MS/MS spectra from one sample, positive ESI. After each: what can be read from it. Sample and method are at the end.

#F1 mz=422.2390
83.0494 <100> (C5H7O+)
87.0442 <27> (C4H7O2+)
101.0598 <80> (C5H9O2+)
105.0547 <6> (C4H9O3+)
107.0842 <2>
115.0755 <23> (C6H11O2+)
119.0704 <21> (C5H11O3+)
130.9925 <2>
155.0702 <11> (C8H11O3+)
169.0861 <32> (C9H13O3+)
173.0812 <5> (C8H13O4+)
183.1018 <6> (C10H15O3+)
187.0968 <22> (C9H15O4+)
201.1125 <11> (C10H17O4+)
205.1070 <8> (C9H17O5+)
219.1229 <12> (C10H19O5+)
231.9662 <2>
255.1218 <2>
273.1343 <6> (C13H21O6+)
287.1477 <3>
305.1592 <8> (C14H25O7+)
400.3154 <2>
Call: Likely formula C19H32O9 ([M+NH4]+, ion C19H36NO9+). (p = 0.96). tR 4.1 min.

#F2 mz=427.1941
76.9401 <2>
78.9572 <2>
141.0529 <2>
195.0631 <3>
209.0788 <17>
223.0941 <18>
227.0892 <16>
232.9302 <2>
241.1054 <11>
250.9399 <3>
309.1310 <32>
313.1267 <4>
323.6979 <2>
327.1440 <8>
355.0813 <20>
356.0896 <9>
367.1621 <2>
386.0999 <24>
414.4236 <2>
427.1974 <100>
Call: No annotation. tR 4.2 min.

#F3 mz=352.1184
91.9062 <2>
107.0493 <10> (C7H7O+)
132.0441 <2>
232.0758 <2>
236.1068 <2>
246.0916 <4> (C17H12NO+)
249.0784 <5>
259.0636 <2>
260.0708 <36> (C17H10NO2+ (C3H8O3 lost))
264.1022 <30> (C17H14NO2+ (C3H4O3 lost))
265.1115 <3>
274.0869 <6> (C18H12NO2+ (C2H6O3 lost))
277.0736 <35> (C17H11NO3+•)
287.0586 <8>
288.0648 <14> (C18H10NO3+ (C2H8O2 lost))
292.0972 <49> (C18H14NO3+ (C2H4O2 lost))
302.0814 <7> (C19H12NO3+ (CH6O2 lost))
306.0766 <24> (C18H12NO4+ (C2H6O lost))
311.1620 <9>
319.0838 <3>
320.0920 <100> (C19H14NO4+ (CH4O lost))
334.1085 <5> (C20H16NO4+ (H2O lost))
Call: The ion is C20H18NO5+. (p = 1.00). tR 4.2 min.

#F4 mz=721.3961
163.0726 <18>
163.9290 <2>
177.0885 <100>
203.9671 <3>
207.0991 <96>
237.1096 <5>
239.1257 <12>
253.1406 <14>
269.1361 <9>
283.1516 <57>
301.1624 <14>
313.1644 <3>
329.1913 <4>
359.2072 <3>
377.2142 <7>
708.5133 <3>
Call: Unassigned. tR 4.2 min.

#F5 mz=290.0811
81.0700 <1>
90.9766 <1>
95.0854 <1>
102.8629 <1>
107.0853 <1>
109.0642 <1>
113.0599 <1>
121.0284 <2> (C7H5O2+)
122.0603 <1>
122.0810 <2>
168.0443 <5> (C11H6NO+)
203.1072 <1>
206.0966 <2> (C15H12N+ (C3O3 lost))
217.0905 <1>
233.0837 <1>
234.0917 <5> (C16H12NO+ (C2O2 lost))
242.2476 <4>
244.0756 <1> (C17H10NO+ (CH2O2 lost))
262.0866 <10> (C17H12NO2+ (CO lost))
272.0711 <7> (C18H10NO2+ (H2O lost))
290.0813 <100> (precursor)
Call: Likely formula C18H11NO3 ([M+H]+, ion C18H12NO3+). (p = 0.94). tR 4.2 min.

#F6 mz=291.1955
81.0700 <2>
85.0649 <2>
93.0699 <1>
95.0856 <7> (C7H11+)
107.0856 <1>
109.0653 <1>
109.1013 <100> (C8H13+)
127.1118 <15> (C8H15O+)
135.0804 <3>
137.0962 <17> (C9H13O+)
147.1168 <1>
157.1013 <4> (C12H13+)
171.1169 <2>
173.1327 <3>
197.1321 <1>
199.1118 <1>
213.1638 <3>
215.1431 <4>
231.1747 <2>
255.1748 <1>
273.1851 <3>
291.1955 <2> (precursor)
Call: The ion is C18H27O3+. (p = 1.00). tR 4.2 min.

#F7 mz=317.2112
81.0702 <14> (C6H9+)
93.0699 <11> (C7H9+)
95.0492 <11>
95.0857 <16> (C7H11+)
105.0699 <20> (C8H9+)
107.0857 <17> (C8H11+)
109.0650 <13>
109.1014 <20> (C8H13+)
119.0856 <20> (C9H11+)
121.1012 <14> (C9H13+)
123.0804 <14> (C8H11O+)
123.1168 <16> (C9H15+)
133.1012 <14> (C10H13+)
137.0961 <20> (C9H13O+)
145.1013 <13> (C11H13+)
147.1168 <13> (C11H15+)
149.0965 <11> (C10H13O+)
157.1016 <11> (C12H13+)
161.0962 <21> (C11H13O+)
171.1170 <16> (C13H15+)
189.1283 <24> (C13H17O+)
317.2094 <100> (precursor)
Call: C20H28O3, [M+H]+: 7-ethenyl-1,4a,7-trimethyl-6-oxo-2,3,4,8,8a,9,10,10a-octahydrophenanthrene-1-carboxylic acid or an isomer (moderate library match). C=CC1(C)CC2CCC3C(C)(C(=O)O)CCCC3(C)C2=CC1=O The isomer C=CC1(C)CC2=C(CC1=O)C1(C)CCCC(C)(C(=O)O)C1CC2 fits about as well. Class: Lipids and lipid-like molecules / Prenol lipids. tR 4.2 min.

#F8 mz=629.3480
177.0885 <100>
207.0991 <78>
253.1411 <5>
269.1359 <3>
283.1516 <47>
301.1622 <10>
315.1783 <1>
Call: No annotation. tR 4.2 min.

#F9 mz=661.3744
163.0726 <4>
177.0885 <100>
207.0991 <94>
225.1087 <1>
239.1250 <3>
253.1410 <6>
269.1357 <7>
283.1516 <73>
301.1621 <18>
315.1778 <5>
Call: Unknown. tR 4.2 min.

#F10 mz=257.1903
93.0699 <16> (C7H9+)
95.0856 <13> (C7H11+)
105.0700 <11> (C8H9+)
107.0856 <14> (C8H11+)
109.1012 <11> (C8H13+)
119.0855 <20> (C9H11+)
121.1012 <68> (C9H13+)
133.1011 <13> (C10H13+)
135.0804 <31> (C9H11O+)
137.0962 <11> (C9H13O+)
145.1012 <17> (C11H13+)
157.1013 <23> (C12H13+)
159.1169 <17> (C12H15+ (C6H10O lost))
171.1169 <14> (C13H15+ (C5H10O lost))
173.1326 <33> (C13H17+ (C5H8O lost))
183.1169 <14> (C14H15+ (C4H10O lost))
197.1325 <12> (C15H17+ (C3H8O lost))
199.1482 <39> (C15H19+ (C3H6O lost))
201.1275 <11> (C14H17O+ (C4H8 lost))
213.1638 <15> (C16H21+ (C2H4O lost))
239.1795 <18> (C18H23+ (H2O lost))
257.1901 <100> (precursor)
Call: The ion is C18H25O+. Class: Prenol lipids. (p = 1.00). tR 4.3 min.

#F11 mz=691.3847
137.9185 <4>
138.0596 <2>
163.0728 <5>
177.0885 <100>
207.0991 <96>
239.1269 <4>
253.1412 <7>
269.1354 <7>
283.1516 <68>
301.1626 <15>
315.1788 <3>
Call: No annotation. tR 4.3 min.

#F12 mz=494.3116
101.0600 <1>
107.0494 <3>
119.0704 <2>
135.0805 <53> (C9H11O+)
173.0962 <13> (C12H13O+)
191.1068 <1>
209.1174 <100> (C12H17O3+)
235.1327 <2>
253.1433 <2>
309.2070 <4>
341.1753 <2>
Call: The ion is C27H44NO7+. Class: Benzene and substituted derivatives. (p = 1.00). tR 4.3 min.

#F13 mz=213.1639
83.0858 <5> (C6H11+)
84.9600 <10>
88.0756 <7>
88.9526 <5>
91.0542 <8> (C7H7+)
93.0702 <10> (C7H9+)
105.0701 <38> (C8H9+)
114.9811 <5>
119.0856 <52> (C9H11+ (C7H10 lost))
121.1012 <18> (C9H13+ (C7H8 lost))
133.1015 <9> (C10H13+ (C6H8 lost))
143.0858 <17> (C11H11+ (C5H10 lost))
145.1012 <7> (C11H13+ (C5H8 lost))
155.0856 <5> (C12H11+ (C4H10 lost))
157.1013 <39> (C12H13+ (C4H8 lost))
171.1171 <49> (C13H15+ (C3H6 lost))
177.1642 <4>
184.1241 <6> (C14H16+•)
185.1328 <14> (C14H17+ (C2H4 lost))
195.1165 <7>
198.1407 <5>
213.1638 <100> (precursor)
Call: The ion is C16H21+. (p = 1.00). tR 4.3 min.

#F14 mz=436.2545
79.0338 <2>
79.9067 <2>
83.0494 <100> (C5H7O+)
87.0444 <10> (C4H7O2+)
101.0598 <55> (C5H9O2+)
105.0545 <2>
115.0754 <68> (C6H11O2+)
119.0705 <4> (C5H11O3+)
130.0994 <2>
133.0860 <6> (C6H13O3+)
169.0858 <18> (C9H13O3+)
173.8923 <2>
183.1018 <12> (C10H15O3+)
187.0961 <12> (C9H15O4+)
201.1124 <4> (C10H17O4+)
215.1289 <11> (C11H19O4+)
219.1251 <2>
233.1384 <8> (C11H21O5+)
305.7546 <2>
330.1971 <5>
347.3600 <2>
391.1820 <2>
Call: Likely formula C20H34O9 ([M+NH4]+, ion C20H38NO9+). (p = 0.99). tR 4.4 min.

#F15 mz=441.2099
90.9767 <5>
117.9655 <2>
145.1015 <3> (C11H13+)
162.0171 <3>
195.7713 <3>
209.0787 <8> (C9H14NaO4+)
223.0940 <10> (C10H16NaO4+)
227.0892 <28> (C9H16NaO5+)
237.1099 <36> (C11H18NaO4+)
241.1046 <6> (C10H18NaO5+)
245.1167 <3>
290.0422 <5>
323.1474 <24> (C15H24NaO6+)
327.1401 <11>
337.1621 <14> (C16H26NaO6+)
345.1354 <10>
395.1119 <10>
441.2095 <100> (precursor)
Call: Likely formula C20H34O9 ([M+Na]+, ion C20H34NaO9+). (p = 0.93). tR 4.4 min.

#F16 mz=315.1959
81.0701 <11> (C6H9+)
105.0336 <13> (C7H5O+)
107.0855 <14> (C8H11+)
109.0648 <10> (C7H9O+)
109.1013 <15> (C8H13+)
119.0851 <12> (C9H11+)
121.0647 <16> (C8H9O+)
131.0855 <11> (C10H11+)
133.1012 <14> (C10H13+)
135.0804 <9> (C9H11O+)
145.1012 <11> (C11H13+)
147.0807 <9> (C10H11O+)
149.0598 <100> (C9H9O2+)
159.0805 <10> (C11H11O+)
159.1173 <23> (C12H15+)
161.0964 <11> (C11H13O+)
173.0957 <12> (C12H13O+)
173.1329 <13> (C13H17+)
187.1120 <21> (C13H15O+)
274.1807 <31>
297.1856 <11> (C20H25O2+ (H2O lost))
315.1948 <21> (precursor)
Call: The ion is C20H27O3+. (p = 1.00). tR 4.4 min.

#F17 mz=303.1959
81.0700 <3> (C6H9+)
90.9766 <4>
93.0700 <4> (C7H9+)
95.0492 <7> (C6H7O+)
95.0855 <9> (C7H11+)
107.0856 <9> (C8H11+)
119.0856 <5> (C9H11+)
123.0805 <24> (C8H11O+)
133.1013 <10> (C10H13+)
135.1168 <8> (C10H15+)
145.1015 <3> (C11H13+)
151.0754 <28> (C9H11O2+)
159.1170 <5> (C12H15+)
161.0962 <12> (C11H13O+)
169.1011 <3> (C13H13+)
179.1067 <13> (C11H15O2+)
189.1273 <10> (C13H17O+)
197.1174 <6> (C11H17O3+)
207.1381 <18> (C13H19O2+ (C6H8O lost))
229.1226 <4> (C15H17O2+ (C4H10O lost))
285.0759 <13>
303.1957 <100> (precursor)
Call: The ion is C19H27O3+. (p = 1.00). tR 4.4 min.

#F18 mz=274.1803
84.0445 <2>
88.0757 <3> (C4H10NO+)
105.0335 <2>
106.0862 <3>
110.0602 <9> (C6H8NO+)
121.0648 <76> (C8H9O+)
131.0492 <3>
135.0441 <7> (C8H7O2+)
135.0805 <4> (C9H11O+)
158.0728 <12> (C11H10O+•)
159.0807 <7> (C11H11O+)
160.0885 <6>
166.1228 <17> (C10H16NO+)
173.0963 <46> (C12H13O+)
175.1121 <8> (C12H15O+ (C5H9NO lost))
192.1380 <4> (C12H18NO+ (C5H6O lost))
201.0911 <13> (C13H13O2+ (C4H11N lost))
218.0968 <3>
246.0917 <7>
256.0752 <2>
256.2631 <4>
274.1803 <100> (precursor)
Call: Likely formula C17H23NO2 ([M+H]+, ion C17H24NO2+). Class: Phenol ethers. (p = 0.94). tR 4.4 min.
Structure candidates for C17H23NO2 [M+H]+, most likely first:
- 0.43 6-(4-methoxyphenyl)-N-(2-methylpropyl)hexa-2,4-dienamide, COc1ccc(CC=CC=CC(=O)NCC(C)C)cc1
- 0.57 none of these

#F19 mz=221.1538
81.0701 <1>
85.0285 <2> (C4H5O2+)
90.9767 <10>
95.0856 <2> (C7H11+)
105.0702 <2> (C8H9+)
107.0854 <2> (C8H11+)
109.1011 <1>
119.0856 <5> (C9H11+)
121.1010 <2> (C9H13+)
123.0805 <1> (C8H11O+ (C6H10O lost))
133.1013 <11> (C10H13+ (C4H8O2 lost))
135.1169 <2> (C10H15+ (C4H6O2 lost))
145.1010 <2> (C11H13+ (C3H8O2 lost))
151.0754 <7> (C9H11O2+ (C5H10 lost))
161.1326 <33> (C12H17+ (C2H4O2 lost))
163.1120 <3> (C11H15O+ (C3H6O lost))
165.0912 <2> (C10H13O2+ (C4H8 lost))
175.1484 <2> (C13H19+ (CH2O2 lost))
179.1432 <4> (C12H19O+ (C2H2O lost))
185.1330 <2> (C14H17+ (2 H2O lost))
203.1430 <3> (C14H19O+ (H2O lost))
221.1538 <100> (precursor)
Call: The ion is C14H21O2+. (p = 1.00). tR 4.4 min.

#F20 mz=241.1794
79.0545 <8> (C6H7+)
81.0701 <10> (C6H9+)
83.0858 <4> (C6H11+)
85.1013 <17> (C6H13+)
93.0700 <12> (C7H9+)
95.0857 <14> (C7H11+)
105.0700 <2>
107.0856 <12> (C8H11+)
109.1013 <7> (C8H13+)
111.0805 <3>
113.0961 <19> (C7H13O+)
121.1012 <20> (C9H13+)
131.0854 <2>
133.1018 <1>
135.1168 <9> (C10H15+)
145.1013 <2>
155.1068 <28> (C9H15O2+ (C5H10O lost))
177.1639 <27> (C13H21+ (CH2O2 + H2O lost))
187.1483 <5> (C14H19+ (3 H2O lost))
195.1745 <100> (C13H23O+ (CH2O2 lost))
205.1590 <4> (C14H21O+ (2 H2O lost))
223.1691 <4> (C14H23O2+ (H2O lost))
Call: Likely formula C14H24O3 ([M+H]+, ion C14H25O3+). (p = 0.76). tR 4.4 min.

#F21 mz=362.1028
109.1014 <2>
121.0285 <3>
130.0653 <50> (C9H8N+)
149.0601 <1>
168.0446 <11> (C11H6NO+)
206.0968 <2>
216.0807 <2>
233.0835 <4>
234.0917 <7> (C16H12NO+)
244.0758 <3>
261.0795 <4>
262.0868 <21> (C17H12NO2+)
272.0711 <13> (C18H10NO2+ (C3H6O3 lost))
288.0661 <2>
289.0734 <16> (C18H11NO3+•)
290.0817 <100> (C18H12NO3+ (C3H4O2 lost))
300.1016 <1>
318.1129 <21> (C20H16NO3+ (CO2 lost))
334.0718 <2>
362.1029 <88> (precursor)
Call: Best ion formula, uncertain: C21H16NO5+. (p = 0.89). tR 4.5 min.

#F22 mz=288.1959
79.0544 <2>
81.0701 <5> (C6H9+)
90.9767 <3>
94.0654 <3>
106.0652 <6> (C7H8N+)
125.0963 <34> (C8H13O+)
127.0758 <2>
135.0804 <2>
144.0811 <2>
146.0966 <26> (C10H12N+)
162.1277 <14> (C11H16N+)
164.1068 <8> (C10H14NO+)
169.0513 <2>
171.1040 <4>
172.1117 <11> (C12H14N+)
200.1436 <100> (C14H18N+ (C4H8O2 lost))
218.1544 <53> (C14H20NO+ (C4H6O lost))
232.1702 <14> (C15H22NO+ (C3H4O lost))
260.1076 <2>
270.0924 <3>
279.8719 <2>
288.1961 <23> (precursor)
Call: The ion is C18H26NO2+. (p = 0.99). tR 4.5 min.

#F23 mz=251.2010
79.0545 <12> (C6H7+)
81.0701 <93> (C6H9+)
83.0857 <7> (C6H11+)
93.0700 <12> (C7H9+)
95.0856 <100> (C7H11+)
107.0856 <13> (C8H11+)
109.1013 <94> (C8H13+)
121.1013 <11> (C9H13+)
123.1169 <49> (C9H15+)
131.0856 <7> (C10H11+)
133.1013 <9> (C10H13+)
135.1170 <18> (C10H15+)
137.1325 <9> (C10H17+)
149.1328 <10> (C11H17+)
159.1175 <7>
163.1118 <8> (C11H15O+ (C5H12O lost))
173.1328 <7> (C13H17+ (C3H10O2 lost))
195.1382 <7> (C12H19O2+ (C4H8 lost))
209.1540 <6> (C13H21O2+ (C3H6 lost))
215.1797 <8> (C16H23+ (2 H2O lost))
233.1907 <6> (C16H25O+ (H2O lost))
251.2009 <40> (precursor)
Call: The ion is C16H27O2+. (p = 1.00). tR 4.5 min.

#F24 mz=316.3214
86.0963 <1> (C5H12N+)
100.1122 <11> (C6H14N+)
112.1119 <1>
130.1228 <1> (C7H16NO+)
130.1590 <1> (C8H20N+)
142.1592 <16> (C9H20N+)
168.1749 <6> (C11H22N+)
186.1854 <10> (C11H24NO+)
219.1751 <1>
281.2119 <1>
298.3107 <1> (C19H40NO+ (H2O lost))
316.3214 <100> (precursor)
Call: Likely formula C19H41NO2 ([M+H]+, ion C19H42NO2+). (p = 0.99). tR 4.5 min.
Structure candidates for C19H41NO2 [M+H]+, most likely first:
- 0.41 1-(dibutylamino)-3-octoxypropan-2-ol, CCCCCCCCOCC(O)CN(CCCC)CCCC
- 0.59 none of these

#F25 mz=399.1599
91.0544 <43> (C7H7+)
105.0700 <48> (C8H9+)
107.0493 <60> (C7H7O+)
117.0700 <16> (C9H9+)
121.0285 <28> (C7H5O2+)
133.0649 <5> (C9H9O+)
145.0648 <5> (C10H9O+)
157.0650 <4> (C11H9O+)
171.0807 <4> (C12H11O+)
173.0599 <7> (C11H9O2+)
185.0600 <4> (C12H9O2+)
199.0754 <7> (C13H11O2+)
213.0548 <4> (C13H9O3+)
249.0915 <4> (C17H13O2+)
253.0858 <4> (C16H13O3+)
259.1112 <5> (C19H15O+)
275.1069 <4> (C19H15O2+)
277.1213 <5>
293.1169 <5> (C19H17O3+)
305.1174 <5> (C20H17O3+ (C6H6O lost))
331.1854 <4>
399.1597 <100> (precursor)
Call: Likely formula C26H22O4 ([M+H]+, ion C26H23O4+). (p = 0.95). tR 4.5 min.

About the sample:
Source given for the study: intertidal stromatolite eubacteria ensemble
MS platform: Q Exactive
Preparation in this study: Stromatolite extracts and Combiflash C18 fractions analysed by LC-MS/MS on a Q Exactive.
Setting: intertidal pool
Project: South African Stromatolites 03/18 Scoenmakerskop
